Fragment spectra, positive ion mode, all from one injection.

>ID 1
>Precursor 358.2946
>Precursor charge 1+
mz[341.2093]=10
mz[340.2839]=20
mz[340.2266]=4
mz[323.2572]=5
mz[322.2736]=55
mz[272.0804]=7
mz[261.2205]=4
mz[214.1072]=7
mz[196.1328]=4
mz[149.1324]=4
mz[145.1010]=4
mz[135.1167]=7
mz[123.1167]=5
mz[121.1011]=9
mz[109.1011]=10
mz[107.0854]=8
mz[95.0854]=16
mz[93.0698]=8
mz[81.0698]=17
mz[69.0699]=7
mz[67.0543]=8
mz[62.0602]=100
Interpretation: The ion is C20H40NO4+. Class: Organonitrogen compounds. Elutes at 5.2 min.
Peak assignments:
  340.2839 = C20H38NO3+ (H2O lost)
  323.2572 = C20H35O3+ (H2O + NH3 lost)
  322.2736 = C20H36NO2+ (2 H2O lost)
  261.2205 = C18H29O+ (C2H11NO3 lost)
  196.1328 = C11H18NO2+
  149.1324 = C11H17+
  145.1010 = C11H13+
  135.1167 = C10H15+
  123.1167 = C9H15+
  109.1011 = C8H13+
  107.0854 = C8H11+
  95.0854 = C7H11+
  93.0698 = C7H9+
  81.0698 = C6H9+
  69.0699 = C5H9+
  67.0543 = C5H7+
  62.0602 = C2H8NO+

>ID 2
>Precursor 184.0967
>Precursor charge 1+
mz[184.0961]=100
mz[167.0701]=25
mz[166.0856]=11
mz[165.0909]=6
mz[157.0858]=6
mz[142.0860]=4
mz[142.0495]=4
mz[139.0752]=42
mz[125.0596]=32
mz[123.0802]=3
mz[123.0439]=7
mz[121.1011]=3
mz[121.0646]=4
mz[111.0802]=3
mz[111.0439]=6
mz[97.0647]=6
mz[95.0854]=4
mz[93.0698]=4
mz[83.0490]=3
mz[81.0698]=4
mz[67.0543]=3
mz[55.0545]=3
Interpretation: Likely formula C9H13NO3 ([M+H]+, ion C9H14NO3+). Elutes at 5.0 min.
Peak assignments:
  184.0961 = C9H14NO3+ (precursor)
  167.0701 = C9H11O3+ (NH3 lost)
  166.0856 = C9H12NO2+ (H2O lost)
  157.0858 = C8H13O3+ (HCN lost)
  142.0860 = C7H12NO2+ (C2H2O lost)
  142.0495 = C6H8NO3+ (C3H6 lost)
  139.0752 = C8H11O2+ (CH3NO lost)
  125.0596 = C7H9O2+ (C2H5NO lost)
  123.0802 = C8H11O+ (CH3NO2 lost)
  123.0439 = C7H7O2+ (C2H7NO lost)
  121.0646 = C8H9O+ (CH5NO2 lost)
  111.0802 = C7H11O+ (C2H3NO2 lost)
  111.0439 = C6H7O2+ (C3H7NO lost)
  97.0647 = C6H9O+ (C3H5NO2 lost)
  95.0854 = C7H11+ (C2H3NO3 lost)
  93.0698 = C7H9+ (C2H5NO3 lost)
  83.0490 = C5H7O+
  81.0698 = C6H9+
  67.0543 = C5H7+
  55.0545 = C4H7+
Ranked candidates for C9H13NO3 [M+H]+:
  3-Aipta, CC(=O)C1=C(O)C(C(C)C)NC1=O, p=20%
  something else, p=80%

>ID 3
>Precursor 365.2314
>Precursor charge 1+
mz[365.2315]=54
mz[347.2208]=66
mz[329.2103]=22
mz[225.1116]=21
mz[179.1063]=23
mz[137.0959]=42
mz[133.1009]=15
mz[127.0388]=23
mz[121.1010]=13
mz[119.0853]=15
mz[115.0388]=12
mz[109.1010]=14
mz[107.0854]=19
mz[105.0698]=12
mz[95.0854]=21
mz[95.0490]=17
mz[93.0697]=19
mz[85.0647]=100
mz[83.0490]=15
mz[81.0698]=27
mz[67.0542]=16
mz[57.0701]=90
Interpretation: The ion is C21H33O5+. Elutes at 5.0 min.
Peak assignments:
  365.2315 = C21H33O5+ (precursor)
  347.2208 = C21H31O4+ (H2O lost)
  329.2103 = C21H29O3+ (2 H2O lost)
  225.1116 = C12H17O4+
  179.1063 = C11H15O2+
  137.0959 = C9H13O+
  133.1009 = C10H13+
  127.0388 = C6H7O3+
  119.0853 = C9H11+
  115.0388 = C5H7O3+
  109.1010 = C8H13+
  107.0854 = C8H11+
  105.0698 = C8H9+
  95.0854 = C7H11+
  95.0490 = C6H7O+
  93.0697 = C7H9+
  85.0647 = C5H9O+
  83.0490 = C5H7O+
  81.0698 = C6H9+
  67.0542 = C5H7+
  57.0701 = C4H9+

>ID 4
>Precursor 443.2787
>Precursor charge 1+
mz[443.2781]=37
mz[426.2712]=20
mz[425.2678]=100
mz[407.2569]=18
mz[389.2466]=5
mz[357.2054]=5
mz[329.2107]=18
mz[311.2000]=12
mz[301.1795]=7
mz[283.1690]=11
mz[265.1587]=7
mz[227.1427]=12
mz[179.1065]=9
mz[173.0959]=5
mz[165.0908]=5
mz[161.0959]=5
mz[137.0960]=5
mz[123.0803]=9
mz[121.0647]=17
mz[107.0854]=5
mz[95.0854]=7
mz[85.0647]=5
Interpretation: The ion is C27H39O5+. Elutes at 5.0 min.
Peak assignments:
  443.2781 = C27H39O5+ (precursor)
  425.2678 = C27H37O4+ (H2O lost)
  407.2569 = C27H35O3+ (2 H2O lost)
  389.2466 = C27H33O2+ (3 H2O lost)
  357.2054 = C22H29O4+ (C5H10O lost)
  329.2107 = C21H29O3+
  311.2000 = C21H27O2+
  301.1795 = C19H25O3+
  283.1690 = C19H23O2+
  265.1587 = C19H21O+
  227.1427 = C16H19O+
  179.1065 = C11H15O2+
  173.0959 = C12H13O+
  165.0908 = C10H13O2+
  161.0959 = C11H13O+
  137.0960 = C9H13O+
  123.0803 = C8H11O+
  121.0647 = C8H9O+
  107.0854 = C8H11+
  95.0854 = C7H11+
  85.0647 = C5H9O+

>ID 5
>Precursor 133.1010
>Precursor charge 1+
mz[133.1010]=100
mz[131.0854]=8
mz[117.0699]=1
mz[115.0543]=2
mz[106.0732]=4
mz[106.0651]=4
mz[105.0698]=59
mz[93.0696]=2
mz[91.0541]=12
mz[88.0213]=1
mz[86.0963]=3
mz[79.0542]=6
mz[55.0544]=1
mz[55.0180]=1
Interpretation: The ion is C10H13+. Elutes at 5.1 min.
Peak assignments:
  133.1010 = C10H13+ (precursor)
  105.0698 = C8H9+ (C2H4 lost)
  91.0541 = C7H7+ (C3H6 lost)
  79.0542 = C6H7+ (C4H6 lost)

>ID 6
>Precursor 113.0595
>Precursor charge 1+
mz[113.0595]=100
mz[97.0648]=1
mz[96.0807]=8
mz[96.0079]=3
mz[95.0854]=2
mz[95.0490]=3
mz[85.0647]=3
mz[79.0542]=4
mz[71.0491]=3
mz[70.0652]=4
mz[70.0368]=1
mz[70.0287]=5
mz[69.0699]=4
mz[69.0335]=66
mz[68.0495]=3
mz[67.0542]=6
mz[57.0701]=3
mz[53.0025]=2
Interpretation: The ion is C6H9O2+. Elutes at 5.1 min.
Peak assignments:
  113.0595 = C6H9O2+ (precursor)
  95.0490 = C6H7O+ (H2O lost)
  85.0647 = C5H9O+ (CO lost)
  69.0699 = C5H9+ (CO2 lost)
  69.0335 = C4H5O+ (C2H4O lost)
  67.0542 = C5H7+ (CH2O2 lost)
  57.0701 = C4H9+ (C2O2 lost)
Ranked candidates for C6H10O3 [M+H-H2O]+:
  (Hydroxyethyl)methacrylate, C=C(C)C(=O)OCCO, p=39%
  something else, p=61%

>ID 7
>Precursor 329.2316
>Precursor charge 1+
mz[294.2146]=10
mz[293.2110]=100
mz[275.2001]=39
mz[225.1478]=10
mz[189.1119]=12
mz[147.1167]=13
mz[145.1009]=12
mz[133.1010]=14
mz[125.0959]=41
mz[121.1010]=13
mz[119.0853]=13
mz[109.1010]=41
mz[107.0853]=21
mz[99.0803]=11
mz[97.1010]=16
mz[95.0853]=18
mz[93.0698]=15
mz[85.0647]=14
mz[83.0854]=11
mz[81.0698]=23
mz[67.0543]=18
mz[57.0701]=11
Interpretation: The ion is C18H33O5+. Elutes at 5.2 min.
Peak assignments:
  293.2110 = C18H29O3+ (2 H2O lost)
  275.2001 = C18H27O2+ (3 H2O lost)
  225.1478 = C13H21O3+
  189.1119 = C9H17O4+
  147.1167 = C11H15+
  145.1009 = C11H13+
  133.1010 = C10H13+
  125.0959 = C8H13O+
  119.0853 = C9H11+
  109.1010 = C8H13+
  107.0853 = C8H11+
  99.0803 = C6H11O+
  97.1010 = C7H13+
  95.0853 = C7H11+
  93.0698 = C7H9+
  85.0647 = C5H9O+
  83.0854 = C6H11+
  81.0698 = C6H9+
  67.0543 = C5H7+
  57.0701 = C4H9+

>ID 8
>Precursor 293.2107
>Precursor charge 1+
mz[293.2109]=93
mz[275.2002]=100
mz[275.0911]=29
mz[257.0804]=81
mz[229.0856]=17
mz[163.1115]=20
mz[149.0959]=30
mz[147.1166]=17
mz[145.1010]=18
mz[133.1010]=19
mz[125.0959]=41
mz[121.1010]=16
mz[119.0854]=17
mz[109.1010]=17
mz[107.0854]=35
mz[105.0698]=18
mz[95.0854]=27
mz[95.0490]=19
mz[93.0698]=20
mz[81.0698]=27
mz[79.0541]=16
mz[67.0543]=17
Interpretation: The ion is C18H29O3+. Elutes at 5.1 min.
Peak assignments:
  293.2109 = C18H29O3+ (precursor)
  275.2002 = C18H27O2+ (H2O lost)
  163.1115 = C11H15O+
  149.0959 = C10H13O+
  147.1166 = C11H15+
  145.1010 = C11H13+
  133.1010 = C10H13+
  125.0959 = C8H13O+
  119.0854 = C9H11+
  109.1010 = C8H13+
  107.0854 = C8H11+
  105.0698 = C8H9+
  95.0854 = C7H11+
  95.0490 = C6H7O+
  93.0698 = C7H9+
  81.0698 = C6H9+
  79.0541 = C6H7+
  67.0543 = C5H7+

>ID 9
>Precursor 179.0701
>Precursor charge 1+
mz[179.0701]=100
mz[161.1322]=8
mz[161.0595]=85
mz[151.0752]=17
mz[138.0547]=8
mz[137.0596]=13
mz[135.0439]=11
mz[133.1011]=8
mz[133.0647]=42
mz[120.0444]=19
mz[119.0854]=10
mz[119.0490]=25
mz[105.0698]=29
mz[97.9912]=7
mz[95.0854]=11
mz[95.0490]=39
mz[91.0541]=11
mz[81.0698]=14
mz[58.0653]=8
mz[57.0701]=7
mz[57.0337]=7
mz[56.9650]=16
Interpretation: Likely formula C10H10O3 ([M+H]+, ion C10H11O3+). Elutes at 5.1 min.
Peak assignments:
  179.0701 = C10H11O3+ (precursor)
  161.0595 = C10H9O2+ (H2O lost)
  151.0752 = C9H11O2+ (CO lost)
  137.0596 = C8H9O2+ (C2H2O lost)
  135.0439 = C8H7O2+ (C2H4O lost)
  133.0647 = C9H9O+ (CH2O2 lost)
  119.0490 = C8H7O+ (C2H4O2 lost)
  105.0698 = C8H9+ (C2H2O3 lost)
  95.0854 = C7H11+ (C3O3 lost)
  95.0490 = C6H7O+ (C4H4O2 lost)
  91.0541 = C7H7+ (C3H4O3 lost)
  81.0698 = C6H9+ (C4H2O3 lost)
  57.0337 = C3H5O+

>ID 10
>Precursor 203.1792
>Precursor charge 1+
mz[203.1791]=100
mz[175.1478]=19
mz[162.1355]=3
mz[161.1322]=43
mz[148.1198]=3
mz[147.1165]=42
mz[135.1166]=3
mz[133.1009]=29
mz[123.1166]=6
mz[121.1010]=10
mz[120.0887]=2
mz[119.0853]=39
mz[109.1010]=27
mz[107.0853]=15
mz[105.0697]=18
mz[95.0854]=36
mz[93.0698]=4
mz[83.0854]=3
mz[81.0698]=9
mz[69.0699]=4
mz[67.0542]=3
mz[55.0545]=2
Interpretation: The ion is C15H23+. Elutes at 5.2 min.
Peak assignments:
  203.1791 = C15H23+ (precursor)
  175.1478 = C13H19+ (C2H4 lost)
  161.1322 = C12H17+ (C3H6 lost)
  147.1165 = C11H15+ (C4H8 lost)
  135.1166 = C10H15+ (C5H8 lost)
  133.1009 = C10H13+ (C5H10 lost)
  123.1166 = C9H15+ (C6H8 lost)
  119.0853 = C9H11+ (C6H12 lost)
  109.1010 = C8H13+ (C7H10 lost)
  107.0853 = C8H11+ (C7H12 lost)
  105.0697 = C8H9+ (C7H14 lost)
  95.0854 = C7H11+
  93.0698 = C7H9+
  83.0854 = C6H11+
  81.0698 = C6H9+
  69.0699 = C5H9+
  67.0542 = C5H7+
  55.0545 = C4H7+

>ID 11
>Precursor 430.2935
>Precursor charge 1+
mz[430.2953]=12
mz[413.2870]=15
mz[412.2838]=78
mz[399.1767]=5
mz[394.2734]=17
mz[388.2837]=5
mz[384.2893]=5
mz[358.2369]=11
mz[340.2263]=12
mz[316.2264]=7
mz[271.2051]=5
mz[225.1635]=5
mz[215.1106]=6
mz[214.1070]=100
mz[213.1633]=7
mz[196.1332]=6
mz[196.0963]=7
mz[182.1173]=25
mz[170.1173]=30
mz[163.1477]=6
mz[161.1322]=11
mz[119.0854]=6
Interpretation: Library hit: CCC(C)c1c(O)c(C(=O)C2C3C(C)CC(C)CC3C=CC2C2(C)OC2C)c(O)n1C; C26H39NO4; [M+H]+. Elutes at 5.1 min.
Peak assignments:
  430.2953 = C26H40NO4+ (precursor)
  412.2838 = C26H38NO3+ (H2O lost)
  394.2734 = C26H36NO2+ (2 H2O lost)
  388.2837 = C24H38NO3+ (C2H2O lost)
  384.2893 = C25H38NO2+ (CH2O2 lost)
  358.2369 = C22H32NO3+ from *C1C=CC2CC(C)CC(C)C2C1C(=O)c1c(O)c(C(C)CC)n(C)c1O
  340.2263 = C22H30NO2+ (C4H10O2 lost)
  316.2264 = C20H30NO2+
  225.1635 = C17H21+
  214.1070 = C10H16NO4+
  213.1633 = C16H21+
  196.1332 = C11H18NO2+
  196.0963 = C10H14NO3+ from *C(=O)c1c(O)c(C(C)CC)n(C)c1O
  182.1173 = C10H16NO2+
  170.1173 = C9H16NO2+ from *c1c(O)c(C(C)CC)n(C)c1O
  163.1477 = C12H19+
  161.1322 = C12H17+
  119.0854 = C9H11+

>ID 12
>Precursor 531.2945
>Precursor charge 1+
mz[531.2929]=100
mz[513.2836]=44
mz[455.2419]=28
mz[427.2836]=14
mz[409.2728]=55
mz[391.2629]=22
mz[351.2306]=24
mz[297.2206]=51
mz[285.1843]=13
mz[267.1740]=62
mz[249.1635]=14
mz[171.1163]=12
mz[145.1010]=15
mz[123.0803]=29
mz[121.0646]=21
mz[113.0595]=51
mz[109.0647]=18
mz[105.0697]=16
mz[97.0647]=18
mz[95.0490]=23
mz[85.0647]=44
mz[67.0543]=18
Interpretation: The ion is C30H43O8+. Elutes at 5.1 min.
Peak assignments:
  531.2929 = C30H43O8+ (precursor)
  513.2836 = C30H41O7+ (H2O lost)
  455.2419 = C27H35O6+ (C3H8O2 lost)
  427.2836 = C27H39O4+
  409.2728 = C27H37O3+
  391.2629 = C27H35O2+
  351.2306 = C24H31O2+
  297.2206 = C21H29O+
  285.1843 = C19H25O2+
  267.1740 = C19H23O+
  249.1635 = C19H21+
  171.1163 = C13H15+
  145.1010 = C11H13+
  123.0803 = C8H11O+
  121.0646 = C8H9O+
  113.0595 = C6H9O2+
  109.0647 = C7H9O+
  105.0697 = C8H9+
  97.0647 = C6H9O+
  95.0490 = C6H7O+
  85.0647 = C5H9O+
  67.0543 = C5H7+

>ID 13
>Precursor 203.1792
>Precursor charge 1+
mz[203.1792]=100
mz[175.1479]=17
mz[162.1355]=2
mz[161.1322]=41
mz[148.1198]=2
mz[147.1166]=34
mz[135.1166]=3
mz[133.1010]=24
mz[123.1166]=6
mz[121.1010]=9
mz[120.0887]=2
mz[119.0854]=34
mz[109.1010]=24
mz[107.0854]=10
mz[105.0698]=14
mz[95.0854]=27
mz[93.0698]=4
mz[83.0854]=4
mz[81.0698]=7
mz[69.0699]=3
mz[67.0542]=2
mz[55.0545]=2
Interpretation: The ion is C15H23+. Elutes at 5.0 min.
Peak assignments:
  203.1792 = C15H23+ (precursor)
  175.1479 = C13H19+ (C2H4 lost)
  161.1322 = C12H17+ (C3H6 lost)
  147.1166 = C11H15+ (C4H8 lost)
  135.1166 = C10H15+ (C5H8 lost)
  133.1010 = C10H13+ (C5H10 lost)
  123.1166 = C9H15+ (C6H8 lost)
  119.0854 = C9H11+ (C6H12 lost)
  109.1010 = C8H13+ (C7H10 lost)
  107.0854 = C8H11+ (C7H12 lost)
  105.0698 = C8H9+ (C7H14 lost)
  95.0854 = C7H11+
  93.0698 = C7H9+
  83.0854 = C6H11+
  81.0698 = C6H9+
  69.0699 = C5H9+
  67.0542 = C5H7+
  55.0545 = C4H7+

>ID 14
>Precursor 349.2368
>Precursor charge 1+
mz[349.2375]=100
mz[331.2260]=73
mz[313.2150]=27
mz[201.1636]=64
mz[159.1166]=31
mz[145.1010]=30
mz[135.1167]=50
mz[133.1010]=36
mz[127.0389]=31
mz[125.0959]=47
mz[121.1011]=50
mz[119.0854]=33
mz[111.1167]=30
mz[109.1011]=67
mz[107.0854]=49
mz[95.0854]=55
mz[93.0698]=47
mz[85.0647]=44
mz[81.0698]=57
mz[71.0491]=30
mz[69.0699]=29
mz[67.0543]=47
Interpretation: The ion is C21H33O4+. Elutes at 5.0 min.
Peak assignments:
  349.2375 = C21H33O4+ (precursor)
  331.2260 = C21H31O3+ (H2O lost)
  313.2150 = C21H29O2+ (2 H2O lost)
  201.1636 = C15H21+
  159.1166 = C12H15+
  145.1010 = C11H13+
  135.1167 = C10H15+
  133.1010 = C10H13+
  127.0389 = C6H7O3+
  125.0959 = C8H13O+
  119.0854 = C9H11+
  111.1167 = C8H15+
  109.1011 = C8H13+
  107.0854 = C8H11+
  95.0854 = C7H11+
  93.0698 = C7H9+
  85.0647 = C5H9O+
  81.0698 = C6H9+
  71.0491 = C4H7O+
  69.0699 = C5H9+
  67.0543 = C5H7+

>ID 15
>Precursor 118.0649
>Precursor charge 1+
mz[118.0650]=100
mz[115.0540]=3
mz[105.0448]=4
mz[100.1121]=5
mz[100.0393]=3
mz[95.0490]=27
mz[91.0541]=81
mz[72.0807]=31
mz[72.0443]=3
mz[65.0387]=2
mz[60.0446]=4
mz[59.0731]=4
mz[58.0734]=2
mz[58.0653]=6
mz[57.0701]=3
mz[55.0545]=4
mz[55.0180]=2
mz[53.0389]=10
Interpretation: The ion is C8H8N+. Elutes at 5.2 min.
Peak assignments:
  118.0650 = C8H8N+ (precursor)
  91.0541 = C7H7+ (HCN lost)
  53.0389 = C4H5+ (C4H3N lost)

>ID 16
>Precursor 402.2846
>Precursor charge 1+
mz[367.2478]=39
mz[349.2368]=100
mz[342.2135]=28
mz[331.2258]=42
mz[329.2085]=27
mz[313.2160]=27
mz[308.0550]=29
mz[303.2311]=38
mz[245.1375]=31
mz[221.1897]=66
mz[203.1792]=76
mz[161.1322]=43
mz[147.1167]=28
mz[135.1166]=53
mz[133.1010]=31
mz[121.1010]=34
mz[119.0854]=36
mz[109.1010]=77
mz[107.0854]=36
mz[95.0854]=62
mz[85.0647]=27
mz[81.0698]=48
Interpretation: Likely formula C21H36O6 ([M+NH4]+, ion C21H40NO6+). Elutes at 5.1 min.
Peak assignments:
  367.2478 = C21H35O5+ (H2O + NH3 lost)
  349.2368 = C21H33O4+ (2 H2O + NH3 lost)
  331.2258 = C21H31O3+ (H9NO3 lost)
  313.2160 = C21H29O2+ (H11NO4 lost)
  303.2311 = C20H31O2+ (CH9NO4 lost)
  245.1375 = C12H21O5+
  221.1897 = C15H25O+
  203.1792 = C15H23+
  161.1322 = C12H17+
  147.1167 = C11H15+
  135.1166 = C10H15+
  133.1010 = C10H13+
  119.0854 = C9H11+
  109.1010 = C8H13+
  107.0854 = C8H11+
  95.0854 = C7H11+
  85.0647 = C5H9O+
  81.0698 = C6H9+

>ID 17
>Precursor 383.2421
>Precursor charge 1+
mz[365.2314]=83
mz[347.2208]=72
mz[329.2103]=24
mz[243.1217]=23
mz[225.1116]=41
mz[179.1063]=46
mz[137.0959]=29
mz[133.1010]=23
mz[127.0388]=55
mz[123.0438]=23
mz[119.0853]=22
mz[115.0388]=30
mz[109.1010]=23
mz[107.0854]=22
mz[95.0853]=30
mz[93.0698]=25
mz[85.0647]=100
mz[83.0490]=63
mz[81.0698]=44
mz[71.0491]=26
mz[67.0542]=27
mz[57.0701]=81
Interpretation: The ion is C21H35O6+. Elutes at 5.0 min.
Peak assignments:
  365.2314 = C21H33O5+ (H2O lost)
  347.2208 = C21H31O4+ (2 H2O lost)
  329.2103 = C21H29O3+ (3 H2O lost)
  243.1217 = C12H19O5+
  225.1116 = C12H17O4+
  179.1063 = C11H15O2+
  137.0959 = C9H13O+
  133.1010 = C10H13+
  127.0388 = C6H7O3+
  123.0438 = C7H7O2+
  119.0853 = C9H11+
  115.0388 = C5H7O3+
  109.1010 = C8H13+
  107.0854 = C8H11+
  95.0853 = C7H11+
  93.0698 = C7H9+
  85.0647 = C5H9O+
  83.0490 = C5H7O+
  81.0698 = C6H9+
  71.0491 = C4H7O+
  67.0542 = C5H7+
  57.0701 = C4H9+

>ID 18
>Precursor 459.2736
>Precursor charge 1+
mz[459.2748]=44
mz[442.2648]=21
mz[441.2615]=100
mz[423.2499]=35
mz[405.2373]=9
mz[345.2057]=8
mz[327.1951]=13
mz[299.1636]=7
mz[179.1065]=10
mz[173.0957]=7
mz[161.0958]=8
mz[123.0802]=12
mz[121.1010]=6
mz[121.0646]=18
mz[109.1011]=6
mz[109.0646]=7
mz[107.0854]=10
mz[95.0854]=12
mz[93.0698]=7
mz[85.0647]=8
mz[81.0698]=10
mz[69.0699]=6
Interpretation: The ion is C27H39O6+. Elutes at 5.1 min.
Peak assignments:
  459.2748 = C27H39O6+ (precursor)
  441.2615 = C27H37O5+ (H2O lost)
  345.2057 = C21H29O4+
  327.1951 = C21H27O3+
  299.1636 = C19H23O3+
  179.1065 = C11H15O2+
  173.0957 = C12H13O+
  161.0958 = C11H13O+
  123.0802 = C8H11O+
  121.0646 = C8H9O+
  109.1011 = C8H13+
  109.0646 = C7H9O+
  107.0854 = C8H11+
  95.0854 = C7H11+
  93.0698 = C7H9+
  85.0647 = C5H9O+
  81.0698 = C6H9+
  69.0699 = C5H9+

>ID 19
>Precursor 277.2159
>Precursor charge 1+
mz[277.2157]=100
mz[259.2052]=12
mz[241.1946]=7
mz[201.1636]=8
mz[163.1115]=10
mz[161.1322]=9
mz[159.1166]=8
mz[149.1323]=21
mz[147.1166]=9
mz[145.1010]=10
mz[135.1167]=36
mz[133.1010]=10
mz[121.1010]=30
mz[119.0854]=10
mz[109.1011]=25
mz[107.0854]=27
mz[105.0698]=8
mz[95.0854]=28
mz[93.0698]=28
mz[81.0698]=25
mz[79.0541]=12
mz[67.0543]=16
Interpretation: The ion is C18H29O2+. Elutes at 5.0 min.
Peak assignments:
  277.2157 = C18H29O2+ (precursor)
  259.2052 = C18H27O+ (H2O lost)
  241.1946 = C18H25+ (2 H2O lost)
  201.1636 = C15H21+ (C3H8O2 lost)
  163.1115 = C11H15O+
  161.1322 = C12H17+
  159.1166 = C12H15+
  149.1323 = C11H17+
  147.1166 = C11H15+
  145.1010 = C11H13+
  135.1167 = C10H15+
  133.1010 = C10H13+
  119.0854 = C9H11+
  109.1011 = C8H13+
  107.0854 = C8H11+
  105.0698 = C8H9+
  95.0854 = C7H11+
  93.0698 = C7H9+
  81.0698 = C6H9+
  79.0541 = C6H7+
  67.0543 = C5H7+

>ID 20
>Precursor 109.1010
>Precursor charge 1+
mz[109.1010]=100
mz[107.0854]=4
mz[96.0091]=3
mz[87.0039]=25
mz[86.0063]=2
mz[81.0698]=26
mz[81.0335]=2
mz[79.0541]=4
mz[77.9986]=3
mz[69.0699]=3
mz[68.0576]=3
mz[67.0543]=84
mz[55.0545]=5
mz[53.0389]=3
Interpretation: The ion is C8H13+. Elutes at 5.0 min.
Peak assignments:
  109.1010 = C8H13+ (precursor)
  81.0698 = C6H9+ (C2H4 lost)
  79.0541 = C6H7+ (C2H6 lost)
  67.0543 = C5H7+ (C3H6 lost)
  55.0545 = C4H7+ (C4H6 lost)

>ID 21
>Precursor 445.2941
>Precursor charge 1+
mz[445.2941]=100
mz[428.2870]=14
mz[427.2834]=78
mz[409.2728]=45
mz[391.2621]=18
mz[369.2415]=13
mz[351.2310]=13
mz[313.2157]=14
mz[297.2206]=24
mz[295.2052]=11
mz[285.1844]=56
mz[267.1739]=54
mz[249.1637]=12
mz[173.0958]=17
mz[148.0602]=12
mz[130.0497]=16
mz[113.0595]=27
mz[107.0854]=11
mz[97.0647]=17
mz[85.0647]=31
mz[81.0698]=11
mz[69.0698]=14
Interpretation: The ion is C27H41O5+. Elutes at 5.2 min.
Peak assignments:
  445.2941 = C27H41O5+ (precursor)
  427.2834 = C27H39O4+ (H2O lost)
  409.2728 = C27H37O3+ (2 H2O lost)
  391.2621 = C27H35O2+ (3 H2O lost)
  369.2415 = C24H33O3+ (C3H8O2 lost)
  351.2310 = C24H31O2+ (C3H10O3 lost)
  313.2157 = C21H29O2+
  297.2206 = C21H29O+
  295.2052 = C21H27O+
  285.1844 = C19H25O2+
  267.1739 = C19H23O+
  173.0958 = C12H13O+
  113.0595 = C6H9O2+
  107.0854 = C8H11+
  97.0647 = C6H9O+
  85.0647 = C5H9O+
  81.0698 = C6H9+
  69.0698 = C5H9+

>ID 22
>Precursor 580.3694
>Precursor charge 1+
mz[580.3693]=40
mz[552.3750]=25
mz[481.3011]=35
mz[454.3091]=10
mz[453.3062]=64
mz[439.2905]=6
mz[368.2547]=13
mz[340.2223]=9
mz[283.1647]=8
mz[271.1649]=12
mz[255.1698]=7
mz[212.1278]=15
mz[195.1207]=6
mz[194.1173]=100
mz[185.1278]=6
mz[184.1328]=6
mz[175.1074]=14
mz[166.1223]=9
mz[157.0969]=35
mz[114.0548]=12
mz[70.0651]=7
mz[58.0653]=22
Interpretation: C29H49N5O7, seen as [M+H]+. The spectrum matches 3-L-Valinedestruxin B, CCC(C)C1NC(=O)C2CCCN2C(=O)C(CC(C)C)OC(=O)CCNC(=O)C(C)N(C)C(=O)C(C(C)C)NC1=O (MSI level 2). Stereochemistry is not determined. Elutes at 5.2 min.
Peak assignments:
  580.3693 = C29H50N5O7+ (precursor)
  552.3750 = C28H50N5O6+ (CO lost)
  481.3011 = C24H41N4O6+ (C5H9NO lost)
  453.3062 = C23H41N4O5+
  368.2547 = C19H34N3O4+
  340.2223 = C17H30N3O4+
  283.1647 = C14H23N2O4+
  271.1649 = C13H23N2O4+
  255.1698 = C13H23N2O3+
  212.1278 = C11H18NO3+
  194.1173 = C11H16NO2+
  185.1278 = C9H17N2O2+
  175.1074 = C7H15N2O3+
  157.0969 = C7H13N2O2+
  114.0548 = C5H8NO2+
  70.0651 = C4H8N+
  58.0653 = C3H8N+

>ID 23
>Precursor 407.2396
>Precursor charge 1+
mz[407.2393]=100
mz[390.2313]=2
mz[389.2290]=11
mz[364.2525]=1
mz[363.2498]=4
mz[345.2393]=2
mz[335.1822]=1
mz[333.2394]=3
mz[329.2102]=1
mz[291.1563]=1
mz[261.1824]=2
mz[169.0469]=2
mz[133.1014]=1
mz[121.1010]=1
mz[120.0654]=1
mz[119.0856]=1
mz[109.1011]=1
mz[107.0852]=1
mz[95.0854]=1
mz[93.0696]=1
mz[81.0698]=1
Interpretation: Likely formula C21H36O6 ([M+Na]+, ion C21H36NaO6+). Elutes at 5.1 min.
Peak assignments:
  407.2393 = C21H36NaO6+ (precursor)
  389.2290 = C21H34NaO5+ (H2O lost)
  363.2498 = C20H36NaO4+ (CO2 lost)
  345.2393 = C20H34NaO3+ (CH2O3 lost)
  335.1822 = C17H28NaO5+ (C4H8O lost)
  333.2394 = C19H34NaO3+ (C2H2O3 lost)
  329.2102 = C21H29O3+ (H7NaO3 lost)
  291.1563 = C15H24NaO4+
  261.1824 = C15H26NaO2+
  169.0469 = C6H10NaO4+
  133.1014 = C10H13+
  119.0856 = C9H11+
  109.1011 = C8H13+
  107.0852 = C8H11+
  95.0854 = C7H11+
  93.0696 = C7H9+
  81.0698 = C6H9+

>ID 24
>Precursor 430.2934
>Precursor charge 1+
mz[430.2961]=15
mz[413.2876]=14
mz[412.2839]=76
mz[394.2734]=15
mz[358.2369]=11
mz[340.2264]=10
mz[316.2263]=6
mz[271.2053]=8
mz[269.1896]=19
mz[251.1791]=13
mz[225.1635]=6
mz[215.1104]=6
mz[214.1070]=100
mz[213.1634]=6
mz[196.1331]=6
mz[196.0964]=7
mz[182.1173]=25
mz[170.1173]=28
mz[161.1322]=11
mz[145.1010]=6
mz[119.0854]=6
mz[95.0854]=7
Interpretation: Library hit: CCC(C)c1c(O)c(C(=O)C2C3C(C)CC(C)CC3C=CC2C2(C)OC2C)c(O)n1C; C26H39NO4; [M+H]+. Isomers are not excluded. Elutes at 4.9 min.
Peak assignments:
  430.2961 = C26H40NO4+ (precursor)
  412.2839 = C26H38NO3+ (H2O lost)
  394.2734 = C26H36NO2+ (2 H2O lost)
  358.2369 = C22H32NO3+ from *C1C=CC2CC(C)CC(C)C2C1C(=O)c1c(O)c(C(C)CC)n(C)c1O
  340.2264 = C22H30NO2+ (C4H10O2 lost)
  316.2263 = C20H30NO2+
  225.1635 = C17H21+
  214.1070 = C10H16NO4+
  213.1634 = C16H21+
  196.1331 = C11H18NO2+
  196.0964 = C10H14NO3+ from *C(=O)c1c(O)c(C(C)CC)n(C)c1O
  182.1173 = C10H16NO2+
  170.1173 = C9H16NO2+ from *c1c(O)c(C(C)CC)n(C)c1O
  161.1322 = C12H17+
  145.1010 = C11H13+
  119.0854 = C9H11+
  95.0854 = C7H11+

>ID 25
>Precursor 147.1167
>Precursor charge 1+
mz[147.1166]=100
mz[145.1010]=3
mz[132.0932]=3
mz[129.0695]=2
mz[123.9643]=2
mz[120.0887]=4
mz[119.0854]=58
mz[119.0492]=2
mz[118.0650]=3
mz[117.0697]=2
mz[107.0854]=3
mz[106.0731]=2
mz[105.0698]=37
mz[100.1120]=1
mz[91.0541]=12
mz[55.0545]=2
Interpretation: The ion is C11H15+. Elutes at 5.0 min.
Peak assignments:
  147.1166 = C11H15+ (precursor)
  119.0854 = C9H11+ (C2H4 lost)
  107.0854 = C8H11+ (C3H4 lost)
  105.0698 = C8H9+ (C3H6 lost)
  91.0541 = C7H7+ (C4H8 lost)
  55.0545 = C4H7+ (C7H8 lost)

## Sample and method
Sample origin: Alternaria
MS platform: Q Exactive
Time: 3 weeks
Extract: ethyl acetate
Method: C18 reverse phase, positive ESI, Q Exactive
Material: fungal culture extract
Project: Chemical and Genetic Fungal Diversity
MassIVE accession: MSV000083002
